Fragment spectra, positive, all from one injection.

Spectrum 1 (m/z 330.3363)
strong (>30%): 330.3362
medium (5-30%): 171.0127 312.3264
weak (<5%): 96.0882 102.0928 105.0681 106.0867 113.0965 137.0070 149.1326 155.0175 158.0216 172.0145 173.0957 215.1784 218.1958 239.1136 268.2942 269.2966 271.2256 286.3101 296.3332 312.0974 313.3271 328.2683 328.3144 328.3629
Ion formula C20H44NO2+; adduct and structure open. tR 6.1 min.
Peak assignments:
m/z 330.3362 precursor
m/z 312.3264 C20H42NO+ (H2O lost)
m/z 286.3101 C18H40NO+ (C2H4O lost)
m/z 113.0965 C7H13O+

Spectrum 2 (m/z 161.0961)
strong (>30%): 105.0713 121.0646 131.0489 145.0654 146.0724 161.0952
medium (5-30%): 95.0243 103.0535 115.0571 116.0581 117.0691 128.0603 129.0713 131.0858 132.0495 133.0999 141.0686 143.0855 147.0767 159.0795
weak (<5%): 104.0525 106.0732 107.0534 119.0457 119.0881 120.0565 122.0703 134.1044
Ion formula C11H13O+; adduct and structure open. tR 6.2 min.
Peak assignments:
m/z 161.0952 precursor
m/z 146.0724 C10H10O+•
m/z 145.0654 C10H9O+ (CH4 lost)
m/z 143.0855 C11H11+ (H2O lost)
m/z 131.0858 C10H11+ (CH2O lost)
m/z 131.0489 C9H7O+ (C2H6 lost)
m/z 121.0646 C8H9O+ (C3H4 lost)
m/z 117.0691 C9H9+ (C2H4O lost)
m/z 103.0535 C8H7+ (C3H6O lost)

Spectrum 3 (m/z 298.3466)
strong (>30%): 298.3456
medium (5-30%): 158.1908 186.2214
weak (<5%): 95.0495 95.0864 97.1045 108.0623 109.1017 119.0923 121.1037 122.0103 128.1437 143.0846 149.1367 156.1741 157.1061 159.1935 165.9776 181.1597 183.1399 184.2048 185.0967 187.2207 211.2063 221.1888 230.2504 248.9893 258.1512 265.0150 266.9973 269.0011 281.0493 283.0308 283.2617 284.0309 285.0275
Ion formula C20H44N+; adduct and structure open. Likely class: Organonitrogen compounds. tR 6.4 min.
Peak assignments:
m/z 298.3456 precursor
m/z 186.2214 C12H28N+ (C8H16 lost)
m/z 184.2048 C12H26N+ (C8H18 lost)
m/z 158.1908 C10H24N+ (C10H20 lost)
m/z 156.1741 C10H22N+ (C10H22 lost)

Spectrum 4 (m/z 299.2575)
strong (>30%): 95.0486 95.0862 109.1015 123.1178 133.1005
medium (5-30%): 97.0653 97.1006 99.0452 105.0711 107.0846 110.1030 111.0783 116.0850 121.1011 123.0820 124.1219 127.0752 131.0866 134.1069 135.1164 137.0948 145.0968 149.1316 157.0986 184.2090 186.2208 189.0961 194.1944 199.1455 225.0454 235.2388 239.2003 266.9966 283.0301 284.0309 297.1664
Ion formula C18H35O3+; adduct and structure open. tR 6.6 min.
Peak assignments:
m/z 239.2003 C15H27O2+ (C3H8O lost)
m/z 149.1316 C11H17+ (C7H18O3 lost)
m/z 135.1164 C10H15+ (C8H20O3 lost)
m/z 133.1005 C10H13+ (C8H22O3 lost)
m/z 127.0752 C7H11O2+ (C11H24O lost)
m/z 121.1011 C9H13+ (C9H22O3 lost)
m/z 109.1015 C8H13+ (C10H22O3 lost)
m/z 107.0846 C8H11+ (C10H24O3 lost)
m/z 97.1006 C7H13+
m/z 97.0653 C6H9O+
m/z 95.0862 C7H11+
m/z 95.0486 C6H7O+

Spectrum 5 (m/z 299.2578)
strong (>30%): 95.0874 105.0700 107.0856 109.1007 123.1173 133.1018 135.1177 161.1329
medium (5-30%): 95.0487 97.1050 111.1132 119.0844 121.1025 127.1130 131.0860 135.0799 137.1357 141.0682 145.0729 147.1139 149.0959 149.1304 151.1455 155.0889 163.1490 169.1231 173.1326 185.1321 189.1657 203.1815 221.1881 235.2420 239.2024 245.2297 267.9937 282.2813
Ion formula C18H35O3+; adduct and structure open. tR 6.7 min.
Peak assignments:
m/z 235.2420 C17H31+ (CH2O2 + H2O lost)
m/z 169.1231 C10H17O2+ (C8H18O lost)
m/z 163.1490 C12H19+ (C6H16O3 lost)
m/z 161.1329 C12H17+ (C6H18O3 lost)
m/z 149.0959 C10H13O+ (C8H22O2 lost)
m/z 135.1177 C10H15+ (C8H20O3 lost)
m/z 135.0799 C9H11O+ (C9H24O2 lost)
m/z 133.1018 C10H13+ (C8H22O3 lost)
m/z 131.0860 C10H11+ (C8H24O3 lost)
m/z 123.1173 C9H15+ (C9H20O3 lost)
m/z 119.0844 C9H11+ (C9H24O3 lost)
m/z 109.1007 C8H13+ (C10H22O3 lost)
m/z 107.0856 C8H11+ (C10H24O3 lost)
m/z 105.0700 C8H9+ (C10H26O3 lost)
m/z 95.0487 C6H7O+

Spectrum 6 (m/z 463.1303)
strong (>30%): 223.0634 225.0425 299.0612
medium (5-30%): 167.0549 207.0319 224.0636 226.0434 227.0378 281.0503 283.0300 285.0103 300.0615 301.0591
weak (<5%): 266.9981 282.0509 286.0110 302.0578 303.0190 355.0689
Ion formula C23H22F3N2O3S+; adduct and structure open. tR 7.2 min.
Peak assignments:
m/z 355.0689 C19H10F3N2O2+ (C4H12OS lost)
m/z 299.0612 C16H9F2N2O2+ (C7H13FOS lost)

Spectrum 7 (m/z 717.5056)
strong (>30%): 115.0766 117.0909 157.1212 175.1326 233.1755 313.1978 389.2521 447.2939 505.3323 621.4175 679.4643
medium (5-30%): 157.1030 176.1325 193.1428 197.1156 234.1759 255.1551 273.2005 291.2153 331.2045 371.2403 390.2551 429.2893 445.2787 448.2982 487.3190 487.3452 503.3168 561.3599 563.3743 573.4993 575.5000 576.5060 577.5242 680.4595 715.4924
Not annotated. tR 8.4 min.

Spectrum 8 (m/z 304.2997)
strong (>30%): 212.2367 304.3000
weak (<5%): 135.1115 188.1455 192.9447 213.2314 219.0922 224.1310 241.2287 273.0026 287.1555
Ion formula C21H38N+; adduct and structure open. Likely class: Benzene and substituted derivatives. tR 10.0 min.
Peak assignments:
m/z 304.3000 precursor
m/z 212.2367 C14H30N+ (C7H8 lost)

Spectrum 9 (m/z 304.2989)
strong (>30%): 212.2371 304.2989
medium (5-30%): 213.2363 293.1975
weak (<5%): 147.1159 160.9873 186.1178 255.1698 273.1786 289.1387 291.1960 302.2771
Ion formula C21H38N+; adduct and structure open. Likely class: Benzene and substituted derivatives. tR 10.2 min.
Peak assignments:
m/z 304.2989 precursor
m/z 212.2371 C14H30N+ (C7H8 lost)
m/z 147.1159 C11H15+ (C10H23N lost)

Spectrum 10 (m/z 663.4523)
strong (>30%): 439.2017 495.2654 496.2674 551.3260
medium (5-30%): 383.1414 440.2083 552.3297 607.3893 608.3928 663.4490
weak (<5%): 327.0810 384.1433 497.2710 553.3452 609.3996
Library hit: Tris(2,4-di-tert-butylphenyl)phosphate; C42H63O4P; [M+H]+; CC(C)(C)c1ccc(OP(=O)(Oc2ccc(C(C)(C)C)cc2C(C)(C)C)Oc2ccc(C(C)(C)C)cc2C(C)(C)C)c(C(C)(C)C)c1. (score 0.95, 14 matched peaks). tR 10.3 min.
Peak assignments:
m/z 663.4490 precursor
m/z 607.3893 C38H56O4P+ (C4H8 lost)
m/z 551.3260 C34H48O4P+ (C8H16 lost)
m/z 495.2654 C30H40O4P+ (C12H24 lost)
m/z 439.2017 C26H32O4P+
m/z 383.1414 C22H24O4P+

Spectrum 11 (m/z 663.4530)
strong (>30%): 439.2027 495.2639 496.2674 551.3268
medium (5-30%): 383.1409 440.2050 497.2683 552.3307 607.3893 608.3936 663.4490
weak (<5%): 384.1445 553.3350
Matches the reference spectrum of Tris(2,4-di-tert-butylphenyl)phosphate. Formula C42H63O4P, ion [M+H]+, structure CC(C)(C)c1ccc(OP(=O)(Oc2ccc(C(C)(C)C)cc2C(C)(C)C)Oc2ccc(C(C)(C)C)cc2C(C)(C)C)c(C(C)(C)C)c1. tR 10.3 min.
Peak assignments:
m/z 663.4490 precursor
m/z 607.3893 C38H56O4P+ (C4H8 lost)
m/z 551.3268 C34H48O4P+ (C8H16 lost)
m/z 495.2639 C30H40O4P+ (C12H24 lost)
m/z 439.2027 C26H32O4P+
m/z 383.1409 C22H24O4P+

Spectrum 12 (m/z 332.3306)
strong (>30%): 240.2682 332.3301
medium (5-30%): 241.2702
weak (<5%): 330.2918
[M]+ of C23H42N: Benzyl-dimethyl-tetradecylammonium, CCCCCCCCCCCCCC[N+](C)(C)Cc1ccccc1, or an isomer much like it. tR 10.9 min.
Candidates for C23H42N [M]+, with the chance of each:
Benzyl-dimethyl-tetradecylammonium, CCCCCCCCCCCCCC[N+](C)(C)Cc1ccccc1, p=0.46
other, p=0.54
Peak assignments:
m/z 332.3301 precursor
m/z 240.2682 C16H34N+ (C7H8 lost)

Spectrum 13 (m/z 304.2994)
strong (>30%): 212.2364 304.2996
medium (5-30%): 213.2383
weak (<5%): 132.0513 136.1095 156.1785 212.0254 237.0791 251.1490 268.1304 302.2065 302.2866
Ion formula C21H38N+; adduct and structure open. tR 10.9 min.
Peak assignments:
m/z 304.2996 precursor
m/z 212.2364 C14H30N+ (C7H8 lost)

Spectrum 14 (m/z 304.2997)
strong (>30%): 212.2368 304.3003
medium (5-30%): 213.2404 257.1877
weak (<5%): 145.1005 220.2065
Ion formula C21H38N+; adduct and structure open. Likely class: Benzene and substituted derivatives. tR 10.9 min.
Peak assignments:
m/z 304.3003 precursor
m/z 220.2065 C15H26N+ (C6H12 lost)
m/z 212.2368 C14H30N+ (C7H8 lost)
m/z 145.1005 C11H13+ (C10H25N lost)

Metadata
Mass spectrometer: maXis
Method: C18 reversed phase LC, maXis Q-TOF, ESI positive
Run type: blank
Data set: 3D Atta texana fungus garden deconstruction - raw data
